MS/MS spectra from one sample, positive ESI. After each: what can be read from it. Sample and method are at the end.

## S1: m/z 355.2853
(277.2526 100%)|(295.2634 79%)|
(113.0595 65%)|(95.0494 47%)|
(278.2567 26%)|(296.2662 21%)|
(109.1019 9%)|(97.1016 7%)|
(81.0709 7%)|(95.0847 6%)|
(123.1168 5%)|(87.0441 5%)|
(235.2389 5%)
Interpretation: Peaks explained: 295.2634 C19H35O2+, 277.2526 C19H33O+, 113.0595 C6H9O2+, 109.1019 C8H13+, 97.1016 C7H13+, 95.0494 C6H7O+. C21H39O4+; most likely C21H38O4 as [M+H]+. No structure assigned. Estimated probability 0.97. Elutes at 401 s.
Structure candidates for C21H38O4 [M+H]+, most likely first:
Persenone B, CCCCCCCCCCCCCC=CC(=O)CC(O)COC(C)=O: 27%
C=CCCCCCCCC(O)C1CC(OC(C)=O)C(CCCCC)O1: 3%
other: 70%

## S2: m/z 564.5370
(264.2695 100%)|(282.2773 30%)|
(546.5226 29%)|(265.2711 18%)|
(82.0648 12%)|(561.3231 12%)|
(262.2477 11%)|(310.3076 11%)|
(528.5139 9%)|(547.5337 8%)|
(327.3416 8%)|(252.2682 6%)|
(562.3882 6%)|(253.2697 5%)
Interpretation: Peaks explained: 546.5226 C36H68NO2+, 528.5139 C36H66NO+, 264.2695 C18H34N+, 82.0648 C5H8N+. Level 3: Cer 18:1;O2/18:1 | C36H69NO3 | [M+H]+. Elutes at 581 s.

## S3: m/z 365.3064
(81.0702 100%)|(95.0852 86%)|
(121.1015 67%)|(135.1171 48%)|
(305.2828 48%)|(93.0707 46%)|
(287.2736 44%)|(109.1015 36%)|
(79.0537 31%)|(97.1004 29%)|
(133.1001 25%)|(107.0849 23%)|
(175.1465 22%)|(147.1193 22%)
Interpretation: Ion formula C23H41O3+; adduct and structure open. Estimated probability 1.00. Elutes at 389 s.

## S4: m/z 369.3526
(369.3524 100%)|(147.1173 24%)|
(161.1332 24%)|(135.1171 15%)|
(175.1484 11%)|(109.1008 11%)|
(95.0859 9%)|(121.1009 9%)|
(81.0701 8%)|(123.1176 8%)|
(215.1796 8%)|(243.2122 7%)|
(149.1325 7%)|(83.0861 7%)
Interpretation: Ion formula C27H45+; adduct and structure open. Estimated probability 1.00. Elutes at 554 s.

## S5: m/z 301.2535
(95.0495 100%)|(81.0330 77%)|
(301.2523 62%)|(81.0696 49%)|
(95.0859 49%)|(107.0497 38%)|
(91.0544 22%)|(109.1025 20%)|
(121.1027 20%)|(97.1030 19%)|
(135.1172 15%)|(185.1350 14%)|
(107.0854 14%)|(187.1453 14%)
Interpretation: Fragments: 95.0495 C6H7O+, 81.0330 C5H5O+. Ion formula C21H33O+; adduct and structure open. Estimated probability 0.99. Elutes at 378 s.
Structure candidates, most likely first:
2-[(1E,8Z,11Z)-heptadeca-1,8,11-trienyl]furan, CCCCCC=CCC=CCCCCCC=Cc1ccco1 as [M+H]+: 44%
1,4-Epoxy-16-hydroxyheneicos-1,3,12,14-tetraene, CCCCCC(O)C=CC=CCCCCCCCc1ccco1 as [M+H-H2O]+: 9%
other: 47%

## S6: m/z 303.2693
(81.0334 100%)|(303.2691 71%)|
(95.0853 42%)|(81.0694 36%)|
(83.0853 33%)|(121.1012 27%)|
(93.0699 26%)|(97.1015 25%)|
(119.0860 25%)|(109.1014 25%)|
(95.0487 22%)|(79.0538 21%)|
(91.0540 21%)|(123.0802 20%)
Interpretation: Ion formula C21H35O+; adduct and structure open. Estimated probability 1.00. Elutes at 393 s.

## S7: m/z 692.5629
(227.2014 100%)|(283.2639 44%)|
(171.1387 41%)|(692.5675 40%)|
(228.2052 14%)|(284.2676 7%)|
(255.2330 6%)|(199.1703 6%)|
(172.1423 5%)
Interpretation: No annotation. Elutes at 519 s.

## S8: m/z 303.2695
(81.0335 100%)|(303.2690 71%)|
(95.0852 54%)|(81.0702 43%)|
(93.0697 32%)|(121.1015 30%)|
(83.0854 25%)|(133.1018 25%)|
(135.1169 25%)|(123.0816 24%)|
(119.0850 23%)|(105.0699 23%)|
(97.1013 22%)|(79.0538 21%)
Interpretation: Assigned ions: 95.0852 C7H11+, 93.0697 C7H9+, 81.0702 C6H9+, 81.0335 C5H5O+. Ion formula C21H35O+; adduct and structure open. Estimated probability 1.00. Elutes at 392 s.
Structure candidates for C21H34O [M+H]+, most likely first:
2-[(8Z,11Z)-heptadeca-8,11-dienyl]furan, CCCCCC=CCC=CCCCCCCCc1ccco1: 11%
other: 89%

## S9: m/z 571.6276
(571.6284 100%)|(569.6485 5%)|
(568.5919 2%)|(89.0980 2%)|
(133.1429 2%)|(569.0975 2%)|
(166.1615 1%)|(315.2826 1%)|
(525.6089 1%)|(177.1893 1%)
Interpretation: Unassigned. Elutes at 440 s.

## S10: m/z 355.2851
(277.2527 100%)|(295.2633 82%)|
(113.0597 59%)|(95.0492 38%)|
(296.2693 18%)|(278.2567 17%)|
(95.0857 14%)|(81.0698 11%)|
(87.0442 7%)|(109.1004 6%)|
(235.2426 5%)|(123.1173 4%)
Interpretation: C21H39O4+; most likely C21H38O4 as [M+H]+. No structure assigned. Estimated probability 0.96. Elutes at 400 s.
Structure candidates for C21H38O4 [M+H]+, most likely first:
Persenone B, CCCCCCCCCCCCCC=CC(=O)CC(O)COC(C)=O: 27%
C=CCCCCCCCC(O)C1CC(OC(C)=O)C(CCCCC)O1: 3%
other: 70%

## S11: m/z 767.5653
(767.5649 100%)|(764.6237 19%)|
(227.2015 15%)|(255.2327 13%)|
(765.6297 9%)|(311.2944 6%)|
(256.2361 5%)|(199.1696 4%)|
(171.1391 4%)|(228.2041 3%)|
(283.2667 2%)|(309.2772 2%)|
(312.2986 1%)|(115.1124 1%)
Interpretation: Unassigned. Elutes at 549 s.

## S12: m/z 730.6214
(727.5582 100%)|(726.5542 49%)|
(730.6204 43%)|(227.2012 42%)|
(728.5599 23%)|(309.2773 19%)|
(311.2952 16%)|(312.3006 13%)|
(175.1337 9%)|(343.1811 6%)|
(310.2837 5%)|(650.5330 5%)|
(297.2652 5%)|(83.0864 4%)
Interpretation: Not annotated. Elutes at 580 s.

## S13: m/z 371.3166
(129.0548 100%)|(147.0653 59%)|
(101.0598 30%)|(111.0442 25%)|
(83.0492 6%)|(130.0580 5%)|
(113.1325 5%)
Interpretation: Fragment formulas: 147.0653 C6H11O4+, 129.0548 C6H9O3+. Level 2: Di(2-ethylhexyl) adipate | C22H42O4 | [M+H]+ | CCCCC(CC)COC(=O)CCCCC(=O)OCC(CC)CCCC. Elutes at 465 s.

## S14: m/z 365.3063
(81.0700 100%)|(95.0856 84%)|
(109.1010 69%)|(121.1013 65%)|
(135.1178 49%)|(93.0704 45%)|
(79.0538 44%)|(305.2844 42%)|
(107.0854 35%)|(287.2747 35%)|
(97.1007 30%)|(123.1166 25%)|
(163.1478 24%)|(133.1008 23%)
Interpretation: Ion formula C23H41O3+; adduct and structure open. Estimated probability 1.00. Elutes at 387 s.

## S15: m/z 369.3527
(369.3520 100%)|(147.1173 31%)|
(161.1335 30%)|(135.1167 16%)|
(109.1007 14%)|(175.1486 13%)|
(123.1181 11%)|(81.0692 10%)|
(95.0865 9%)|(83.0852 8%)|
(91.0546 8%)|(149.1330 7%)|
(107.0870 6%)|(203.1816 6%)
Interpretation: Ion formula C27H45+; adduct and structure open. Possibly formed in the source. Estimated probability 1.00. Elutes at 557 s.

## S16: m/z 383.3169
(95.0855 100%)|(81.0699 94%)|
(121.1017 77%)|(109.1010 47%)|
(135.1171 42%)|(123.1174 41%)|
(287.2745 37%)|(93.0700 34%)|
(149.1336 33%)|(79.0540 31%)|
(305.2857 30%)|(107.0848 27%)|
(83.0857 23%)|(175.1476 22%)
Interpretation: Fragment formulas: 135.1171 C10H15+, 123.1174 C9H15+, 121.1017 C9H13+, 109.1010 C8H13+, 95.0855 C7H11+, 81.0699 C6H9+. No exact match. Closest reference: Avocadene 2-acetate, C=CCCCCCCCCCCCC(O)CC(CO)OC(C)=O ([M+H]+ 329.2686), shifted by +54.0470 (+C4H6). That gives C23H42O4 ([M+H]+). The formula is firmer than the structure. Elutes at 387 s.

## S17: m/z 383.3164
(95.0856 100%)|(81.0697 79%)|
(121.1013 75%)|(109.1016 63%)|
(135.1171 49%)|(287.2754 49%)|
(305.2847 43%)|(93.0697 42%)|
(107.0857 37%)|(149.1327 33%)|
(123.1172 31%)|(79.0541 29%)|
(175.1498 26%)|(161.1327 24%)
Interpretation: Main product ions: 95.0856 C7H11+, 81.0697 C6H9+. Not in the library, but it fragments like Avocadene 2-acetate (C=CCCCCCCCCCCCC(O)CC(CO)OC(C)=O) offset by +54.0470 = +C4H6. So [M+H]+ of C23H42O4. The scaffold is a hypothesis. Elutes at 388 s.

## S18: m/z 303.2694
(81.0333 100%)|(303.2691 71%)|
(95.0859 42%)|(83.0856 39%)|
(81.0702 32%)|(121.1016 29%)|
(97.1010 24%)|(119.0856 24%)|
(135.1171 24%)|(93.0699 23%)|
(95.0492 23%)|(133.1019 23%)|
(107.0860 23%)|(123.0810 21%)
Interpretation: Ion formula C21H35O+; adduct and structure open. Estimated probability 1.00. Elutes at 393 s.

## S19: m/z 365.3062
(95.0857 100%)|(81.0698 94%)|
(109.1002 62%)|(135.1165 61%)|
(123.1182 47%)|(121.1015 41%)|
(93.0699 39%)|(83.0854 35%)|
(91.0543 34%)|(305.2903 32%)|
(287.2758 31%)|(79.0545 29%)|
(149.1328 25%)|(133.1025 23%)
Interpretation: Ion formula C23H41O3+; adduct and structure open. Estimated probability 1.00. Elutes at 387 s.

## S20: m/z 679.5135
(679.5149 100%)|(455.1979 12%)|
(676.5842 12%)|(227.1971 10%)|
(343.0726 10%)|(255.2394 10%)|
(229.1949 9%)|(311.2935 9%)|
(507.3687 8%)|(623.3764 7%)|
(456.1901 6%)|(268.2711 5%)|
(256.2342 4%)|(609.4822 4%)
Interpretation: Unknown. Elutes at 554 s.

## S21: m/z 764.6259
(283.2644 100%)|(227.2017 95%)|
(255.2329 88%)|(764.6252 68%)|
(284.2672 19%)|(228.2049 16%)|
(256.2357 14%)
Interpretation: No annotation. Elutes at 570 s.

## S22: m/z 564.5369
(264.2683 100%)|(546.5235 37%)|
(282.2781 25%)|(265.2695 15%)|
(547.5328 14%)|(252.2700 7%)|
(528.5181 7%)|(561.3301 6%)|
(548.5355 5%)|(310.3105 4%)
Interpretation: Level 3: Cer 18:1;O2/18:1 | C36H69NO3 | [M+H]+. Elutes at 579 s.

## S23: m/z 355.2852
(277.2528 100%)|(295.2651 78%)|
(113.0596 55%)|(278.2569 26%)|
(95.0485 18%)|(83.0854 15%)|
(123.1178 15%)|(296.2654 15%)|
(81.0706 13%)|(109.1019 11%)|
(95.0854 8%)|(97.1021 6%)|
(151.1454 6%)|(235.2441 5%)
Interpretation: C21H39O4+; most likely C21H38O4 as [M+H]+. No structure assigned. Estimated probability 0.95. Elutes at 399 s.
Structure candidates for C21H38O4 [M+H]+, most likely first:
Persenone B, CCCCCCCCCCCCCC=CC(=O)CC(O)COC(C)=O: 27%
C=CCCCCCCCC(O)C1CC(OC(C)=O)C(CCCCC)O1: 3%
other: 70%

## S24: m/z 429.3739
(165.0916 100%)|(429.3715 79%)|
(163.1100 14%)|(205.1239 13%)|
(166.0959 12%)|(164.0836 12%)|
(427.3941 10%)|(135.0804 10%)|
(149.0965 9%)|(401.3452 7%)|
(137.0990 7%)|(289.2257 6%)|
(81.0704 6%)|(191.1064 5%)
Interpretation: Ion formula C29H49O2+; adduct and structure open. Estimated probability 0.99. Elutes at 557 s.

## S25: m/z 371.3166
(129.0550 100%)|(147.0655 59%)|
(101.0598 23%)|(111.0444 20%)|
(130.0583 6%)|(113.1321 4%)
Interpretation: Main product ions: 147.0655 C6H11O4+, 129.0550 C6H9O3+, 111.0444 C6H7O2+, 101.0598 C5H9O2+. Level 2: Di(2-ethylhexyl) adipate | C22H42O4 | [M+H]+ | CCCCC(CC)COC(=O)CCCCC(=O)OCC(CC)CCCC. Elutes at 467 s.

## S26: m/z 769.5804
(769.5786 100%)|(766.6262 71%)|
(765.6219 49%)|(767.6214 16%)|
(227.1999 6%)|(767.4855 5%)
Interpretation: Not annotated. Elutes at 581 s.

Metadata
Species: Homo sapiens
Mass spectrometer: maXis
Extract: 90% ethanol
Material: feces (swab extract)
Study: AMG 500 09202016
